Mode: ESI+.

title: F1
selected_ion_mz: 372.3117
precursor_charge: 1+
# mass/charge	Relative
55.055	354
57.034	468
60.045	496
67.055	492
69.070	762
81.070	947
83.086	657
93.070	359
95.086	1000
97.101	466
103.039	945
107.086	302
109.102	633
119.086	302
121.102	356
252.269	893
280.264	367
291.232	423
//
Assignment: The ion is C21H42NO4+. (p = 1.00). RT = 347 s.
Peak assignments: 291.232 C19H31O2+; 280.264 C18H34NO+; 252.269 C17H34N+; 121.102 C9H13+; 119.086 C9H11+; 109.102 C8H13+; 107.086 C8H11+; 103.039 C4H7O3+; 97.101 C7H13+; 95.086 C7H11+; 93.070 C7H9+; 83.086 C6H11+; 81.070 C6H9+; 69.070 C5H9+; 67.055 C5H7+; 57.034 C3H5O+; 55.055 C4H7+

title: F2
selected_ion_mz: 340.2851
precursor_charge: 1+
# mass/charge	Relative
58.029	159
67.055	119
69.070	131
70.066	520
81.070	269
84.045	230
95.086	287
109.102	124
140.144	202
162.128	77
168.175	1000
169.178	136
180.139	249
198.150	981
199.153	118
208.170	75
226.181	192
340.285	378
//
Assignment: The ion is C20H38NO3+. (p = 0.99). RT = 347 s.
Peak assignments: 340.285 C20H38NO3+ (precursor); 226.181 C13H24NO2+; 208.170 C13H22NO+; 198.150 C11H20NO2+; 180.139 C11H18NO+; 168.175 C11H22N+; 162.128 C11H16N+; 140.144 C9H18N+; 109.102 C8H13+; 95.086 C7H11+; 84.045 C4H6NO+; 81.070 C6H9+; 70.066 C4H8N+; 69.070 C5H9+; 67.055 C5H7+; 58.029 C2H4NO+

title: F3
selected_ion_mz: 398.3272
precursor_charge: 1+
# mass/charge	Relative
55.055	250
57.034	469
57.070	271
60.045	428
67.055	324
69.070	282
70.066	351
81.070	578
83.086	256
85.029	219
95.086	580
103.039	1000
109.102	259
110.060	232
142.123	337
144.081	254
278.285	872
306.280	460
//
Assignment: Ion formula probably C23H44NO4+. (p = 0.78). RT = 347 s.
Peak assignments: 306.280 C20H36NO+; 278.285 C19H36N+; 144.081 C10H10N+; 142.123 C8H16NO+; 110.060 C6H8NO+; 109.102 C8H13+; 103.039 C4H7O3+; 95.086 C7H11+; 85.029 C4H5O2+; 83.086 C6H11+; 81.070 C6H9+; 70.066 C4H8N+; 69.070 C5H9+; 67.055 C5H7+; 60.045 C2H6NO+; 57.070 C4H9+; 57.034 C3H5O+; 55.055 C4H7+

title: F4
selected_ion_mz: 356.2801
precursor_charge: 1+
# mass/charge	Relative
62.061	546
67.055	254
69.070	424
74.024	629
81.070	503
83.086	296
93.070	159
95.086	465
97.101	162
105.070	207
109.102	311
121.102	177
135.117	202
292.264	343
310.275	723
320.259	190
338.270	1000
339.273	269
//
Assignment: Likely formula C20H37NO4 ([M+H]+, ion C20H38NO4+). (p = 0.95). RT = 347 s.
Peak assignments: 338.270 C20H36NO3+; 320.259 C20H34NO2+; 310.275 C19H36NO2+; 292.264 C19H34NO+; 135.117 C10H15+; 121.102 C9H13+; 109.102 C8H13+; 105.070 C8H9+; 97.101 C7H13+; 95.086 C7H11+; 93.070 C7H9+; 83.086 C6H11+; 81.070 C6H9+; 74.024 C2H4NO2+; 69.070 C5H9+; 67.055 C5H7+; 62.061 C2H8NO+

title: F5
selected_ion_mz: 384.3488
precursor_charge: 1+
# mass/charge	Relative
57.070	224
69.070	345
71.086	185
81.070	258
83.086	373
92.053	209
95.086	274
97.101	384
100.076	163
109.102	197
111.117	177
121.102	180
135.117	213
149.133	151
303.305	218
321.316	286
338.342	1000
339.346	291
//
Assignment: Likely formula C23H45NO3 ([M+H]+, ion C23H46NO3+). (p = 0.98). RT = 348 s.
Peak assignments: 338.342 C22H44NO+; 321.316 C22H41O+; 303.305 C22H39+; 149.133 C11H17+; 135.117 C10H15+; 121.102 C9H13+; 111.117 C8H15+; 109.102 C8H13+; 100.076 C5H10NO+; 97.101 C7H13+; 95.086 C7H11+; 83.086 C6H11+; 81.070 C6H9+; 71.086 C5H11+; 69.070 C5H9+; 57.070 C4H9+

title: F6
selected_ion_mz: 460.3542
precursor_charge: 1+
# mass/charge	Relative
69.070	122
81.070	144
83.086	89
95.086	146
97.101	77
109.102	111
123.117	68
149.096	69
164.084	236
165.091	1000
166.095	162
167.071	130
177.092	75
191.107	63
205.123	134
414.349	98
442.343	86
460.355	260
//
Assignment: Level 4: C27H45N3O3 | [M+H]+. RT = 349 s.
Peak assignments: 460.355 C27H46N3O3+ (precursor); 442.343 C27H44N3O2+; 414.349 C26H44N3O+; 205.123 C13H17O2+; 191.107 C12H15O2+; 177.092 C11H13O2+; 167.071 C9H11O3+; 165.091 C10H13O2+; 164.084 C10H12O2+•; 149.096 C10H13O+; 123.117 C9H15+; 109.102 C8H13+; 97.101 C7H13+; 95.086 C7H11+; 83.086 C6H11+; 81.070 C6H9+; 69.070 C5H9+

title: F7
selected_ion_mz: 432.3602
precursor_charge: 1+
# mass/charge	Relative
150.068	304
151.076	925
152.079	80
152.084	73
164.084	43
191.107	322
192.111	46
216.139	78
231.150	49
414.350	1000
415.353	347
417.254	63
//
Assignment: Unassigned. RT = 349 s

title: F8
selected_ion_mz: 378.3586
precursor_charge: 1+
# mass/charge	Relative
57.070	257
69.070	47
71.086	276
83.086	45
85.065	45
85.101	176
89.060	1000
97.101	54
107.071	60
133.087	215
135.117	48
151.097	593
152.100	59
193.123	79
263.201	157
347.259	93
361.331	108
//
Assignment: Likely formula C21H44O4 ([M+NH4]+, ion C21H48NO4+). (p = 0.98). RT = 350 s.
Ranked candidates for C21H44O4 [M+NH4]+: 2-[2-(2-pentadecoxyethoxy)ethoxy]ethanol, CCCCCCCCCCCCCCCOCCOCCOCCO: 0.48; something else: 0.52
Peak assignments: 361.331 C21H45O4+; 151.097 C6H15O4+; 135.117 C10H15+; 107.071 C4H11O3+; 97.101 C7H13+; 85.101 C6H13+; 85.065 C5H9O+; 83.086 C6H11+; 71.086 C5H11+; 69.070 C5H9+; 57.070 C4H9+

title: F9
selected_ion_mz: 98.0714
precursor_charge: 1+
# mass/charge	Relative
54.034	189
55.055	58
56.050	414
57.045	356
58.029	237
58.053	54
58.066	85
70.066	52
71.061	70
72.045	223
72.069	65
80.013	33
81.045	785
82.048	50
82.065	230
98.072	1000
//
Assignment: The ion is C4H8N3+. (p = 1.00). RT = 351 s.
Peak assignments: 98.072 C4H8N3+ (precursor); 81.045 C4H5N2+; 71.061 C3H7N2+; 58.066 C3H8N+; 57.045 C2H5N2+; 56.050 C3H6N+; 54.034 C3H4N+

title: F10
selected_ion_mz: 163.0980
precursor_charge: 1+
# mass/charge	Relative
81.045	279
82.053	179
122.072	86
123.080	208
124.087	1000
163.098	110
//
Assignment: The ion is C8H11N4+. (p = 0.94). RT = 351 s.
Peak assignments: 163.098 C8H11N4+ (precursor); 124.087 C6H10N3+; 123.080 C6H9N3+•; 122.072 C6H8N3+; 81.045 C4H5N2+

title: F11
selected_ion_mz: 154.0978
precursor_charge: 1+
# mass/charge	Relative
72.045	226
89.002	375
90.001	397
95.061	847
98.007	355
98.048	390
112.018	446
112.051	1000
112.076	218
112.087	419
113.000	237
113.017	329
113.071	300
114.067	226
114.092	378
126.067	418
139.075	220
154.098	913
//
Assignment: The ion is C7H12N3O+. (p = 1.00). RT = 352 s.
Peak assignments: 154.098 C7H12N3O+ (precursor); 139.075 C6H9N3O+•; 126.067 C5H8N3O+; 114.092 C6H12NO+; 114.067 C4H8N3O+; 113.071 C5H9N2O+; 112.087 C5H10N3+; 112.076 C6H10NO+; 112.051 C4H6N3O+; 95.061 C5H7N2+; 72.045 C3H6NO+

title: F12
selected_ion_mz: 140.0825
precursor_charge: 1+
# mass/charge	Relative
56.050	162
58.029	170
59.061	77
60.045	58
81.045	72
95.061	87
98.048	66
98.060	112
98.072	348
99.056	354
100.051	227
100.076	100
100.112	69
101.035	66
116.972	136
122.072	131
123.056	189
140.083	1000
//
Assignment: The ion is C6H10N3O+. (p = 0.96). RT = 354 s.
Peak assignments: 140.083 C6H10N3O+ (precursor); 123.056 C6H7N2O+; 122.072 C6H8N3+; 100.076 C5H10NO+; 100.051 C3H6N3O+; 99.056 C4H7N2O+; 98.072 C4H8N3+; 98.060 C5H8NO+; 95.061 C5H7N2+; 81.045 C4H5N2+; 60.045 C2H6NO+; 59.061 C2H7N2+; 58.029 C2H4NO+; 56.050 C3H6N+

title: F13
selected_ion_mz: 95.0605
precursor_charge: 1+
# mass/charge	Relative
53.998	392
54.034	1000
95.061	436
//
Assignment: The ion is C5H7N2+. (p = 1.00). RT = 354 s.
Peak assignments: 95.061 C5H7N2+ (precursor); 54.034 C3H4N+

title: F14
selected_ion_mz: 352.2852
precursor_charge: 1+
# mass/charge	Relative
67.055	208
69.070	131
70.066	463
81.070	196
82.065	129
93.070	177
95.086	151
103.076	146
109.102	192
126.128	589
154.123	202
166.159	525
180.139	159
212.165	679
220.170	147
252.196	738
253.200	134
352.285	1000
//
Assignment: The ion is C21H38NO3+. (p = 0.98). RT = 354 s.
Peak assignments: 352.285 C21H38NO3+ (precursor); 252.196 C15H26NO2+; 220.170 C14H22NO+; 212.165 C12H22NO2+; 180.139 C11H18NO+; 166.159 C11H20N+; 154.123 C9H16NO+; 126.128 C8H16N+; 109.102 C8H13+; 103.076 C5H11O2+; 95.086 C7H11+; 93.070 C7H9+; 82.065 C5H8N+; 81.070 C6H9+; 70.066 C4H8N+; 69.070 C5H9+; 67.055 C5H7+

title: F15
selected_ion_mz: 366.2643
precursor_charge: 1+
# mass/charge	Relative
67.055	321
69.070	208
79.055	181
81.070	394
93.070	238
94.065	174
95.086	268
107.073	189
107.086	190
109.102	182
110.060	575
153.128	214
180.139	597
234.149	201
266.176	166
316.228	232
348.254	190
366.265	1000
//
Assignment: The ion is C21H36NO4+. (p = 1.00). RT = 354 s.
Peak assignments: 366.265 C21H36NO4+ (precursor); 348.254 C21H34NO3+; 316.228 C20H30NO2+; 266.176 C15H24NO3+; 234.149 C14H20NO2+; 180.139 C11H18NO+; 153.128 C10H17O+; 110.060 C6H8NO+; 109.102 C8H13+; 107.086 C8H11+; 107.073 C7H9N+•; 95.086 C7H11+; 94.065 C6H8N+; 93.070 C7H9+; 81.070 C6H9+; 79.055 C6H7+; 69.070 C5H9+; 67.055 C5H7+

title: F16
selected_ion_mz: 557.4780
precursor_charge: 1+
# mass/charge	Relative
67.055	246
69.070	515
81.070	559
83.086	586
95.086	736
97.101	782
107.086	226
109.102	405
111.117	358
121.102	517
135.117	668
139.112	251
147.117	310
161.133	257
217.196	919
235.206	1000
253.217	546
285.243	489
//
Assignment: C33H65O6+ fits the precursor and fragments; [M+H]+ of C33H64O6. Structure not assigned. RT = 356 s.
Peak assignments: 285.243 C17H33O3+; 253.217 C16H29O2+; 235.206 C16H27O+; 217.196 C16H25+; 161.133 C12H17+; 147.117 C11H15+; 139.112 C9H15O+; 135.117 C10H15+; 121.102 C9H13+; 111.117 C8H15+; 109.102 C8H13+; 107.086 C8H11+; 97.101 C7H13+; 95.086 C7H11+; 83.086 C6H11+; 81.070 C6H9+; 69.070 C5H9+; 67.055 C5H7+

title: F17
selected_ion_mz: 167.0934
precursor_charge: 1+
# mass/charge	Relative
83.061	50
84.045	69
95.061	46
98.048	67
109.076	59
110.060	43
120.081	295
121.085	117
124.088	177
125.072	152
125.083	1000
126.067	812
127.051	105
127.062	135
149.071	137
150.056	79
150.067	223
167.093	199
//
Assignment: The ion is C7H11N4O+. (p = 0.96). RT = 357 s.
Peak assignments: 167.093 C7H11N4O+ (precursor); 150.067 C7H8N3O+; 127.062 C4H7N4O+; 126.067 C5H8N3O+; 125.083 C5H9N4+; 125.072 C6H9N2O+; 124.088 C6H10N3+; 110.060 C6H8NO+; 109.076 C6H9N2+; 95.061 C5H7N2+; 84.045 C4H6NO+; 83.061 C4H7N2+

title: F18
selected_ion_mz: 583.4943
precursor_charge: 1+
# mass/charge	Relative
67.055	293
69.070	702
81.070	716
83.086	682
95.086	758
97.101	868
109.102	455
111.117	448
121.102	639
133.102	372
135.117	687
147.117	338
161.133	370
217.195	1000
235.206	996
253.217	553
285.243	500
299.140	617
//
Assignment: The ion is C35H67O6+. Another ion of the same compound would help confirm this. (p = 0.91). RT = 358 s.
Peak assignments: 285.243 C17H33O3+; 253.217 C16H29O2+; 235.206 C16H27O+; 217.195 C16H25+; 161.133 C12H17+; 147.117 C11H15+; 135.117 C10H15+; 133.102 C10H13+; 121.102 C9H13+; 111.117 C8H15+; 109.102 C8H13+; 97.101 C7H13+; 95.086 C7H11+; 83.086 C6H11+; 81.070 C6H9+; 69.070 C5H9+; 67.055 C5H7+

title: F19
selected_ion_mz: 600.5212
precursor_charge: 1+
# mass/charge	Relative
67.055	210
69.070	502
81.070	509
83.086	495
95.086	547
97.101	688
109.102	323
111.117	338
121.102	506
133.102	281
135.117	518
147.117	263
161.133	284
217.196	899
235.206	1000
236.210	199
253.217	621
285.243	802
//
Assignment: Likely formula C35H66O6 ([M+NH4]+, ion C35H70NO6+). (p = 0.84). RT = 358 s.
Peak assignments: 285.243 C17H33O3+; 253.217 C16H29O2+; 235.206 C16H27O+; 217.196 C16H25+; 161.133 C12H17+; 147.117 C11H15+; 135.117 C10H15+; 133.102 C10H13+; 121.102 C9H13+; 111.117 C8H15+; 109.102 C8H13+; 97.101 C7H13+; 95.086 C7H11+; 83.086 C6H11+; 81.070 C6H9+; 69.070 C5H9+; 67.055 C5H7+

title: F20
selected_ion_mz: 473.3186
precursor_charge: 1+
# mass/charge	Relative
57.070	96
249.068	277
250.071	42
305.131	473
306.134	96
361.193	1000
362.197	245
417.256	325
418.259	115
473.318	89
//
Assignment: Likely formula C29H45O3P ([M+H]+, ion C29H46O3P+). Likely class: Benzene and substituted derivatives. (p = 0.94). RT = 358 s.
Ranked candidates for C29H45O3P [M+H]+: CC(C)(C)c1ccc(OP(C)(=O)Oc2ccc(C(C)(C)C)cc2C(C)(C)C)c(C(C)(C)C)c1: 0.25; bis(2,4-ditert-butylphenyl) methyl phosphite, COP(Oc1ccc(C(C)(C)C)cc1C(C)(C)C)Oc1ccc(C(C)(C)C)cc1C(C)(C)C: 0.14; Cc1cc(C(C)(C)C)c(OP(O)Oc2ccc(C(C)(C)C)cc2C(C)(C)C)c(C(C)(C)C)c1: 0.11; something else: 0.50
Peak assignments: 473.318 C29H46O3P+ (precursor); 417.256 C25H38O3P+; 361.193 C21H30O3P+; 305.131 C17H22O3P+; 249.068 C13H14O3P+; 57.070 C4H9+

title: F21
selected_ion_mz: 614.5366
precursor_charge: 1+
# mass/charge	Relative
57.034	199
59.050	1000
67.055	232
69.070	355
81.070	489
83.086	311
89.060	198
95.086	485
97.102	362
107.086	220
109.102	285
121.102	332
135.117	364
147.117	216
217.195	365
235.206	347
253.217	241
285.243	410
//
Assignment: Likely formula C36H68O6 ([M+NH4]+, ion C36H72NO6+). (p = 0.89). RT = 359 s.
Peak assignments: 285.243 C17H33O3+; 253.217 C16H29O2+; 235.206 C16H27O+; 217.195 C16H25+; 147.117 C11H15+; 135.117 C10H15+; 121.102 C9H13+; 109.102 C8H13+; 107.086 C8H11+; 97.102 C7H13+; 95.086 C7H11+; 83.086 C6H11+; 81.070 C6H9+; 69.070 C5H9+; 67.055 C5H7+; 59.050 C3H7O+; 57.034 C3H5O+

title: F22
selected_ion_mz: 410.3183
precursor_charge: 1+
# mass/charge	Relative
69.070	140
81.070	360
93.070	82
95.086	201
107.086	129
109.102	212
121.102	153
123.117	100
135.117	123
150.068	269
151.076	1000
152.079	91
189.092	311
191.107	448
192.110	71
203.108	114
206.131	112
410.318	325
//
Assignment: Level 4: C28H42O2+. RT = 360 s.
Peak assignments: 410.318 C28H42O2+ (precursor); 206.131 C13H18O2+•; 203.108 C13H15O2+; 191.107 C12H15O2+; 189.092 C12H13O2+; 151.076 C9H11O2+; 150.068 C9H10O2+•; 135.117 C10H15+; 123.117 C9H15+; 121.102 C9H13+; 109.102 C8H13+; 107.086 C8H11+; 95.086 C7H11+; 93.070 C7H9+; 81.070 C6H9+; 69.070 C5H9+

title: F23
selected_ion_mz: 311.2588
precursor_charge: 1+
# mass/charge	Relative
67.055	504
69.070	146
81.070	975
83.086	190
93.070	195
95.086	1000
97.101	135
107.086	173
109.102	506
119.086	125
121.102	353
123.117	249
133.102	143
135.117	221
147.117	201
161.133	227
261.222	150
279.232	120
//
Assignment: The ion is C19H35O3+. (p = 1.00). RT = 363 s.
Peak assignments: 279.232 C18H31O2+; 261.222 C18H29O+; 161.133 C12H17+; 147.117 C11H15+; 135.117 C10H15+; 133.102 C10H13+; 123.117 C9H15+; 121.102 C9H13+; 119.086 C9H11+; 109.102 C8H13+; 107.086 C8H11+; 97.101 C7H13+; 95.086 C7H11+; 93.070 C7H9+; 83.086 C6H11+; 81.070 C6H9+; 69.070 C5H9+; 67.055 C5H7+

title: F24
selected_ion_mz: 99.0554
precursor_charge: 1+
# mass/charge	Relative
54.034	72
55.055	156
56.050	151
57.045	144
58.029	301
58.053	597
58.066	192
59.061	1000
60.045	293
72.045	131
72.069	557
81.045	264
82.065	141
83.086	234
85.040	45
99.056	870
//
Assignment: The ion is C4H7N2O+. (p = 0.98). RT = 363 s.
Peak assignments: 99.056 C4H7N2O+ (precursor); 85.040 C3H5N2O+; 81.045 C4H5N2+; 72.045 C3H6NO+; 60.045 C2H6NO+; 58.029 C2H4NO+; 57.045 C2H5N2+; 56.050 C3H6N+; 54.034 C3H4N+

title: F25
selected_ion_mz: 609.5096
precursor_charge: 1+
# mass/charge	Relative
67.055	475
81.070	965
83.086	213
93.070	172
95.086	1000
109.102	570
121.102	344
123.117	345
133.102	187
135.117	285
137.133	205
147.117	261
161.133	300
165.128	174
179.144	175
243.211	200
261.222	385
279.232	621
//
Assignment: Ion formula probably C37H69O6+. (p = 0.74). RT = 364 s.
Peak assignments: 279.232 C18H31O2+; 261.222 C18H29O+; 243.211 C18H27+; 179.144 C12H19O+; 165.128 C11H17O+; 161.133 C12H17+; 147.117 C11H15+; 137.133 C10H17+; 135.117 C10H15+; 133.102 C10H13+; 123.117 C9H15+; 121.102 C9H13+; 109.102 C8H13+; 95.086 C7H11+; 93.070 C7H9+; 83.086 C6H11+; 81.070 C6H9+; 67.055 C5H7+

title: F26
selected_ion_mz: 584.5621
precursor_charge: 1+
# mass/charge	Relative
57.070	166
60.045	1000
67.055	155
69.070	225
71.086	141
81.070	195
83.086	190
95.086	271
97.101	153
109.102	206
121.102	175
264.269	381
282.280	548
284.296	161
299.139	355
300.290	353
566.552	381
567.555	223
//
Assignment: Likely formula C36H73NO4 ([M+H]+, ion C36H74NO4+). (p = 0.97). RT = 367 s.
Peak assignments: 566.552 C36H72NO3+; 300.290 C18H38NO2+; 284.296 C18H38NO+; 282.280 C18H36NO+; 264.269 C18H34N+; 121.102 C9H13+; 109.102 C8H13+; 97.101 C7H13+; 95.086 C7H11+; 83.086 C6H11+; 81.070 C6H9+; 71.086 C5H11+; 69.070 C5H9+; 67.055 C5H7+; 60.045 C2H6NO+; 57.070 C4H9+

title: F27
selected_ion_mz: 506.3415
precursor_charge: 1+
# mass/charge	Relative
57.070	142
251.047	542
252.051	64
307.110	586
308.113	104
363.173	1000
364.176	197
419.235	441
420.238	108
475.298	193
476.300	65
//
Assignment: Unknown. RT = 367 s

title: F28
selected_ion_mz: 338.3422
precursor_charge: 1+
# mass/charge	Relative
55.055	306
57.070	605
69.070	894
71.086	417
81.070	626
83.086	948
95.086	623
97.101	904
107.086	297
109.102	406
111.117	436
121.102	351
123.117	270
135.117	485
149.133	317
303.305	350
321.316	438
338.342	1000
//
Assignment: C22H43NO, seen as [M+H]+: FA 22:1 amide. RT = 368 s.
Peak assignments: 338.342 C22H44NO+ (precursor); 321.316 C22H41O+; 303.305 C22H39+; 149.133 C11H17+; 135.117 C10H15+; 123.117 C9H15+; 121.102 C9H13+; 111.117 C8H15+; 109.102 C8H13+; 107.086 C8H11+; 97.101 C7H13+; 95.086 C7H11+; 83.086 C6H11+; 81.070 C6H9+; 71.086 C5H11+; 69.070 C5H9+; 57.070 C4H9+; 55.055 C4H7+

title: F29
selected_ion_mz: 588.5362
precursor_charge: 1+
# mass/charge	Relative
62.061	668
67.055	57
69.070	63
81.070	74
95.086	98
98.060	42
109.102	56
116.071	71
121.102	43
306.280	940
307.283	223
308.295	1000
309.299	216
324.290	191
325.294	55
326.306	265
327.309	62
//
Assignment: Likely formula C38H69NO3 ([M+H]+, ion C38H70NO3+). Likely class: Fatty Acyls. (p = 0.91). RT = 368 s.
Ranked candidates for C38H69NO3 [M+H]+: CCCCCC=CCC=CCCCCCCCC(=O)NCCOC(=O)CCCCCCCC=CCCCCCCCC (in silico): 0.19; something else: 0.81
Peak assignments: 326.306 C20H40NO2+; 324.290 C20H38NO2+; 308.295 C20H38NO+; 306.280 C20H36NO+; 121.102 C9H13+; 116.071 C5H10NO2+; 109.102 C8H13+; 98.060 C5H8NO+; 95.086 C7H11+; 81.070 C6H9+; 69.070 C5H9+; 67.055 C5H7+; 62.061 C2H8NO+

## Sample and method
Organism or sample type: Mus musculus
Acquired on: Q-Exactive
Genotype: Apoe knockout
Material: feces
Project: ApoEKO IHC mousegut
